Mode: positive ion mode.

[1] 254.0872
75.044,75 "C3H7O2+"
87.044,12
103.039,146 "C4H7O3+"
131.034,63 "C5H7O4+"
159.029,668 "C6H7O5+"
187.024,42 "C7H7O6+"
195.112,11
208.134,11
219.050,999 "C8H11O7+"
236.092,26
-> Likely formula C8H12O8 ([M+NH4]+, ion C8H16NO8+). Confidence 1.00. RT = 0.6 min.
Structure candidates for C8H12O8 [M+NH4]+, most likely first: 0.13 COC(=O)C(O)C(O)(C(=O)OC)C(=O)OC (in silico); 0.09 COC(=O)C(O)C(O)(CC(=O)O)C(=O)OC; 0.78 none of these

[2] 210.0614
111.008,27 "C5H3O3+"
115.003,17 "C4H3O4+"
129.018,999 "C5H5O4+"
139.003,226
139.123,15
147.029,441 "C5H7O5+"
157.013,441 "C6H5O5+"
164.107,147
175.024,116 "C6H7O6+"
193.034,22 "C6H9O7+"
-> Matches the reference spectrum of Citric acid. Formula C6H8O7, ion [M+NH4]+, structure OC(=O)C(O)(CC(=O)O)CC(=O)O. Isomers are not excluded. (Organic acids and derivatives > Carboxylic acids and derivatives). RT = 0.6 min

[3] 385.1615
152.071,261 "C8H10NO2+"
166.050,103 "C8H8NO3+"
166.087,660 "C9H12NO2+"
182.081,900 "C9H12NO3+"
194.081,999 "C10H12NO3+"
195.065,139 "C10H11O4+"
204.066,136 "C11H10NO3+"
212.092,716 "C10H14NO4+"
244.098,176 "C14H14NO3+"
271.108,302 "C15H15N2O3+"
272.092,482 "C15H14NO4+"
290.102,400 "C15H16NO5+"
300.087,161 "C16H14NO5+"
306.098,152 "C15H16NO6+"
318.098,403 "C16H16NO6+"
335.124,113 "C16H19N2O6+"
336.108,146 "C16H18NO7+"
349.140,336 "C17H21N2O6+"
-> The ion is C17H25N2O8+. Another ion of the same compound would help confirm this. Confidence 0.95. RT = 0.6 min

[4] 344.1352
85.029,20
121.029,999 "C7H5O2+"
165.055,229 "C9H9O3+"
182.081,683 "C9H12NO3+"
-> Likely formula C15H21NO8 ([M+H]+, ion C15H22NO8+). Confidence 0.98. RT = 0.6 min.
Structure candidates for C15H21NO8 [M+H]+, most likely first: 0.11 O=C(NCCO)c1ccccc1OC1OC(CO)C(O)C(O)C1O (in silico); 0.89 none of these

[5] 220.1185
85.065,64 "C5H9O+"
86.097,16 "C5H12N+"
90.055,999 "C3H8NO2+"
95.049,50 "C6H7O+"
98.024,82 "C4H4NO2+"
100.039,24 "C4H6NO2+"
103.076,78 "C5H11O2+ from *C(O)C(C)(C)CO"
113.060,23 "C6H9O2+"
116.034,183 "C4H6NO3+ from *C(=O)NCCC(=O)O"
124.076,143 "C7H10NO+"
142.086,87 "C7H12NO2+"
156.102,16 "C8H14NO2+"
160.097,33 "C7H14NO3+ from *CNC(=O)C(O)C(C)(C)CO"
166.087,45 "C9H12NO2+"
174.113,33 "C8H16NO3+"
184.097,314 "C9H14NO3+"
202.108,442 "C9H16NO4+"
220.118,412 "C9H18NO5+ (precursor)"
-> Putatively pantothenic acid (C9H17NO5, [M+H]+): OC(=O)CCNC(=O)C(O)C(C)(C)CO. RT = 0.6 min

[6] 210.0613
111.008,46 "C5H3O3+"
115.003,11 "C4H3O4+"
129.018,999 "C5H5O4+"
139.003,195
147.029,470 "C5H7O5+"
157.014,441 "C6H5O5+"
164.072,15
164.107,42
175.024,104 "C6H7O6+"
192.065,11
192.103,15
193.034,11 "C6H9O7+"
-> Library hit: Citric acid; C6H8O7; [M+NH4]+; C(=O)(O)CC(O)(CC(=O)O)C(=O)O. RT = 0.7 min

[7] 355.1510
82.065,19
110.060,107 "C6H8NO+"
126.055,40 "C6H8NO2+"
128.071,24
136.076,123 "C8H10NO+"
138.055,15
152.071,15
164.071,999 "C9H10NO2+"
182.082,952 "C9H12NO3+"
259.109,10
301.119,16
302.103,21
319.129,63 "C16H19N2O5+"
320.113,15
337.140,16
-> Ion formula probably C16H23N2O7+. Another ion of the same compound would help confirm this. Confidence 0.74. RT = 0.7 min

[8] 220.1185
75.044,28
85.029,27
85.065,65 "C5H9O+"
90.055,999 "C3H8NO2+"
95.049,50 "C6H7O+"
98.024,94 "C4H4NO2+"
103.075,85 "C5H11O2+ from *C(O)C(C)(C)CO"
116.034,192 "C4H6NO3+ from *C(=O)NCCC(=O)O"
117.055,46
124.076,163 "C7H10NO+"
142.087,92 "C7H12NO2+"
160.033,14
166.086,18 "C9H12NO2+"
171.030,13
174.113,43 "C8H16NO3+"
184.097,301 "C9H14NO3+"
202.108,439 "C9H16NO4+"
220.118,320 "C9H18NO5+ (precursor)"
-> Neutral formula C9H17NO5 ([M+H]+); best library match pantothenic acid, SMILES CC(C)(CO)C(O)C(=O)NCCC(=O)O. Stereochemistry is not determined. RT = 0.7 min

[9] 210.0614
111.008,26 "C5H3O3+"
129.018,999 "C5H5O4+"
139.003,230
147.029,509 "C5H7O5+"
157.014,520 "C6H5O5+"
175.024,158 "C6H7O6+"
192.102,47
193.035,44 "C6H9O7+"
194.076,11
-> Putatively Citric acid (C6H8O7, [M+NH4]+): O=C(O)CC(O)(CC(=O)O)C(=O)O. Belongs to Organic acids and derivatives / Carboxylic acids and derivatives. RT = 0.8 min

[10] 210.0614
111.008,29 "C5H3O3+"
129.018,999 "C5H5O4+"
139.003,209
147.029,399 "C5H7O5+"
157.014,477 "C6H5O5+"
175.024,96 "C6H7O6+"
192.102,58
193.034,18 "C6H9O7+"
-> [M+NH4]+, C6H8O7, O=C(O)CC(O)(CC(=O)O)C(=O)O, Citric acid [level 2] A positional isomer or stereoisomer could give the same spectrum. RT = 0.9 min

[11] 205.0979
118.065,110 "C8H8N+"
130.065,11 "C9H8N+"
132.081,51 "C9H10N+"
142.065,12 "C10H8N+"
143.073,14
144.081,142 "C10H10N+"
146.060,853 "C9H8NO+"
159.092,89 "C10H11N2+"
170.060,50 "C11H8NO+"
188.071,999 "C11H10NO2+"
205.097,14 "C11H13N2O2+ (precursor)"
-> Putatively Tryptophan (C11H12N2O2, [M+H]+): NC(Cc1c[nH]c2ccccc12)C(=O)O The spectrum does not separate it from O=C(O)CNCc1c[nH]c2ccccc12. RT = 1.0 min

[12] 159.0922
88.969,13
90.948,29
99.044,16
107.950,13
114.092,474
115.054,26
117.057,36
118.065,9
125.961,16
128.951,63
130.065,160 "C9H8N+"
132.081,677 "C9H10N+"
135.946,31
142.066,112 "C10H8N+"
146.962,49
153.956,16
159.092,999 "C10H11N2+ (precursor)"
-> The ion is C10H11N2+. Confidence 1.00. RT = 1.1 min

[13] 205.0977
118.065,97 "C8H8N+"
130.065,10 "C9H8N+"
132.081,41 "C9H10N+"
142.065,12 "C10H8N+"
143.073,10
144.081,122 "C10H10N+"
146.060,756 "C9H8NO+"
159.092,84 "C10H11N2+"
170.060,44 "C11H8NO+"
188.071,999 "C11H10NO2+"
205.097,11 "C11H13N2O2+ (precursor)"
-> [M+H]+ of Tryptophan (C11H12N2O2); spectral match. NC(Cc1c[nH]c2ccccc12)C(=O)O Ambiguous: O=C(O)CNCc1c[nH]c2ccccc12 fits too. RT = 1.1 min

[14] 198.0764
96.044,10
110.060,20
124.039,999 "C6H6NO2+"
138.055,102 "C7H8NO2+"
142.050,97 "C6H8NO3+"
156.066,333 "C7H10NO3+"
166.050,603 "C8H8NO3+"
184.061,522 "C8H10NO4+"
198.076,252 "C9H12NO4+ (precursor)"
-> The ion is C9H12NO4+. Confidence 1.00. RT = 1.1 min

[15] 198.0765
96.044,23
110.060,24
124.039,999 "C6H6NO2+"
138.055,107 "C7H8NO2+"
142.050,84 "C6H8NO3+"
156.066,326 "C7H10NO3+"
166.050,582 "C8H8NO3+"
184.061,529 "C8H10NO4+"
198.076,249 "C9H12NO4+ (precursor)"
-> The ion is C9H12NO4+. Confidence 1.00. RT = 1.2 min

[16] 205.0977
118.065,99 "C8H8N+"
130.065,12 "C9H8N+"
132.081,46 "C9H10N+"
142.065,11 "C10H8N+"
143.073,11
144.081,131 "C10H10N+"
146.060,763 "C9H8NO+"
159.092,82 "C10H11N2+"
170.060,47 "C11H8NO+"
188.071,999 "C11H10NO2+"
-> [M+H]+, C11H12N2O2, NC(Cc1c[nH]c2ccccc12)C(=O)O, Tryptophan [level 2] Alternative with the same formula: O=C(O)CNCc1c[nH]c2ccccc12. Class: Organoheterocyclic compounds > Indoles and derivatives. RT = 1.2 min

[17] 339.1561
119.083,17
122.060,101 "C7H8NO+"
124.076,35
134.060,161 "C8H8NO+"
136.076,271 "C8H10NO+"
140.071,34
150.055,69 "C8H8NO2+"
152.071,842 "C8H10NO2+"
164.071,999 "C9H10NO2+"
170.081,115 "C8H12NO3+"
182.082,307 "C9H12NO3+"
195.899,16
260.129,65 "C15H18NO3+"
285.122,31
303.134,639 "C16H19N2O4+"
321.144,135 "C16H21N2O5+"
-> The ion is C16H23N2O6+. Confidence 0.93. RT = 1.3 min

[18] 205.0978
91.054,23
93.070,108
118.065,102 "C8H8N+"
121.065,282
132.081,47 "C9H10N+"
142.065,12 "C10H8N+"
143.073,13
144.081,135 "C10H10N+"
146.060,817 "C9H8NO+"
159.092,85 "C10H11N2+"
159.115,11
160.076,11 "C10H10NO+"
170.060,50 "C11H8NO+"
188.071,999 "C11H10NO2+"
-> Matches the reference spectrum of Tryptophan. Formula C11H12N2O2, ion [M+H]+, structure NC(Cc1c[nH]c2ccccc12)C(=O)O. Could also be O=C(O)CNCc1c[nH]c2ccccc12. RT = 1.3 min

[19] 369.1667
122.060,21
152.071,115 "C8H10NO2+"
164.071,117 "C9H10NO2+"
166.087,63 "C9H12NO2+"
182.081,999 "C9H12NO3+"
194.082,338 "C10H12NO3+"
200.093,35
212.092,190 "C10H14NO4+"
241.097,49 "C14H13N2O2+"
255.114,33
256.098,18
259.108,152 "C14H15N2O3+"
273.124,26
283.110,21
301.119,262 "C16H17N2O4+"
319.130,82 "C16H19N2O5+"
333.145,328 "C17H21N2O5+"
351.156,69 "C17H23N2O6+"
-> Formula only (level 4): C17H24N2O7, [M+H]+. RT = 1.3 min

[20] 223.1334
83.049,167 "C5H7O+"
91.054,148 "C7H7+"
93.070,759 "C7H9+"
95.049,98 "C6H7O+"
107.086,76 "C8H11+"
121.065,999 "C8H9O+"
121.101,69 "C9H13+"
127.075,107 "C7H11O2+"
139.075,72 "C8H11O2+"
145.101,64 "C11H13+"
149.096,178
153.091,71 "C9H13O2+"
159.117,164 "C12H15+"
175.112,83 "C12H15O+"
177.128,75 "C12H17O+"
187.112,78 "C13H15O+"
205.123,134 "C13H17O2+"
223.133,160 "C13H19O3+ (precursor)"
-> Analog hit: a known compound | CC(=O)CCCCC(=O)CCCCC(=O)O | [M+H-H2O]+ | delta +12.0000 | +C. Ion formula C13H19O3+. The scaffold is a hypothesis. RT = 1.4 min

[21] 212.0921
136.076,37
151.039,65 "C8H7O3+"
152.071,785 "C8H10NO2+"
166.086,166 "C9H12NO2+"
180.065,34
194.081,999 "C10H12NO3+"
212.092,54 "C10H14NO4+ (precursor)"
-> The ion is C10H14NO4+. Confidence 1.00. RT = 1.4 min

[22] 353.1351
215.118,70 "C13H15N2O+"
229.097,67 "C13H13N2O2+"
243.114,271 "C14H15N2O2+"
244.097,62 "C14H14NO3+"
245.092,32
257.092,73 "C14H13N2O3+"
271.108,999 "C15H15N2O3+"
272.092,61 "C15H14NO4+"
273.123,63 "C15H17N2O3+"
281.091,58
287.102,66 "C15H15N2O4+"
289.118,68
290.102,213 "C15H16NO5+"
299.102,190 "C16H15N2O4+"
306.098,93 "C15H16NO6+"
317.113,310 "C16H17N2O5+"
335.124,191 "C16H19N2O6+"
336.109,134 "C16H18NO7+"
-> Likely formula C16H20N2O7 ([M+H]+, ion C16H21N2O7+). Confidence 0.79. RT = 1.4 min

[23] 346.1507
85.029,984 "C4H5O2+"
87.027,57
91.100,47
97.029,120 "C5H5O2+"
106.979,55
107.049,999 "C7H7O+"
127.039,337 "C6H7O3+"
145.050,549 "C6H9O4+"
149.060,364 "C9H9O2+"
163.060,53 "C6H11O5+"
166.087,122 "C9H12NO2+"
173.060,70 "C11H9O2+"
180.087,216 "C6H14NO5+"
215.070,111 "C13H11O3+"
233.082,138 "C13H13O4+"
257.082,69 "C15H13O4+"
346.154,65 "C15H24NO8+ (precursor)"
-> The ion is C15H24NO8+. Likely class: Organooxygen compounds. Confidence 1.00. RT = 1.4 min

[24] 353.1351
215.118,69 "C13H15N2O+"
229.098,71 "C13H13N2O2+"
243.113,240 "C14H15N2O2+"
244.097,74 "C14H14NO3+"
245.092,41 "C13H13N2O3+"
257.092,112 "C14H13N2O3+"
260.092,40 "C14H14NO4+"
271.108,999 "C15H15N2O3+"
272.092,76 "C15H14NO4+"
287.102,74 "C15H15N2O4+"
289.120,45 "C15H17N2O4+"
290.103,302 "C15H16NO5+"
299.103,206 "C16H15N2O4+"
305.112,47
306.097,124 "C15H16NO6+"
317.114,228 "C16H17N2O5+"
335.124,147 "C16H19N2O6+"
336.108,99 "C16H18NO7+"
-> Likely formula C16H20N2O7 ([M+H]+, ion C16H21N2O7+). Confidence 0.79. RT = 1.5 min

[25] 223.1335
83.049,155 "C5H7O+"
91.054,114 "C7H7+"
93.070,673 "C7H9+"
95.049,95 "C6H7O+"
107.086,91 "C8H11+"
119.086,54 "C9H11+"
121.065,999 "C8H9O+"
121.101,81 "C9H13+"
127.076,102 "C7H11O2+"
145.102,57 "C11H13+"
149.096,204
159.117,186 "C12H15+"
175.112,93 "C12H15O+"
177.128,56 "C12H17O+"
179.107,49
187.112,125 "C13H15O+"
205.123,117 "C13H17O2+"
223.134,168 "C13H19O3+ (precursor)"
-> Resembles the [M+H-H2O]+ spectrum of a known compound (CC(=O)CCCCC(=O)CCCCC(=O)O, m/z 211.1329); the precursor differs by +C. Ion formula C13H19O3+. The scaffold is a hypothesis. RT = 1.5 min

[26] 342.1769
81.070,44 "C6H9+"
85.029,59 "C4H5O2+"
99.081,143 "C6H11O+"
109.065,100 "C7H9O+"
117.091,999 "C6H13O2+"
127.076,389 "C7H11O2+"
163.097,152 "C7H15O4+"
195.113,39
-> Likely formula C13H24O9 ([M+NH4]+, ion C13H28NO9+). Likely class: Fatty Acyls. Confidence 0.99. RT = 1.6 min

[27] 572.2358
85.029,60 "C4H5O2+"
137.060,999 "C8H9O2+"
161.060,17
175.075,22
191.071,63 "C11H11O3+"
203.070,23
265.088,14
277.087,20
285.112,45 "C17H17O4+"
295.096,15
297.112,45 "C18H17O4+"
309.112,150 "C19H17O4+"
315.122,52 "C18H19O5+"
327.124,135
345.134,247 "C19H21O6+"
370.399,13
448.734,13
489.170,16
-> Likely formula C26H34O13 ([M+NH4]+, ion C26H38NO13+). Confidence 1.00. RT = 1.6 min.
Structure candidates for C26H34O13 [M+NH4]+, most likely first: 0.06 COc1cc(C2OCC(O)(Cc3ccc(OC4OC(CO)C(O)C(O)C4O)c(OC)c3)C2(O)CO)ccc1O; 0.04 COc1cc(CC2(O)COC(c3ccc(OC4OC(CO)C(O)C(O)C4O)c(OC)c3)C2(O)CO)ccc1O; 0.90 none of these

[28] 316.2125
81.070,62 "C6H9+"
84.081,42 "C5H10N+"
102.092,999 "C5H12NO+"
115.039,38
123.117,222 "C9H15+"
128.107,50 "C7H14NO+"
133.050,24
184.170,14
316.212,504 "C16H30NO5+ (precursor)"
-> Likely formula C16H29NO5 ([M+H]+, ion C16H30NO5+). Likely class: Fatty Acyls. Confidence 0.91. RT = 1.7 min.
Structure candidates for C16H29NO5 [M+H]+, most likely first: 0.11 COC(=O)CCC(=O)OCCN1C(C)(C)CC(O)CC1(C)C; 0.03 CC1(C)CC(OC(=O)CCCC(=O)O)CC(C)(C)N1CCO (in silico); 0.03 COC(=O)CCC(=O)OC1CC(C)(C)N(CCO)C(C)(C)C1 (in silico); 0.83 none of these

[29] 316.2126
81.070,63 "C6H9+"
84.081,46 "C5H10N+"
95.086,11
102.092,999 "C5H12NO+"
115.039,39
123.117,218 "C9H15+"
128.107,45 "C7H14NO+"
184.171,23
316.212,581 "C16H30NO5+ (precursor)"
-> Likely formula C16H29NO5 ([M+H]+, ion C16H30NO5+). Likely class: Fatty Acyls. Confidence 0.91. RT = 1.8 min.
Structure candidates for C16H29NO5 [M+H]+, most likely first: 0.11 COC(=O)CCC(=O)OCCN1C(C)(C)CC(O)CC1(C)C; 0.03 CC1(C)CC(OC(=O)CCCC(=O)O)CC(C)(C)N1CCO (in silico); 0.03 COC(=O)CCC(=O)OC1CC(C)(C)N(CCO)C(C)(C)C1 (in silico); 0.83 none of these

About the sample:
Sample origin: Cucumis melo (melon)
Acquired on: Q Exactive
Treatment: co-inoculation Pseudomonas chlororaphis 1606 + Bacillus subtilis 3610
Time: 5 days
Material: leaves
Data set: bacterized leaves
MassIVE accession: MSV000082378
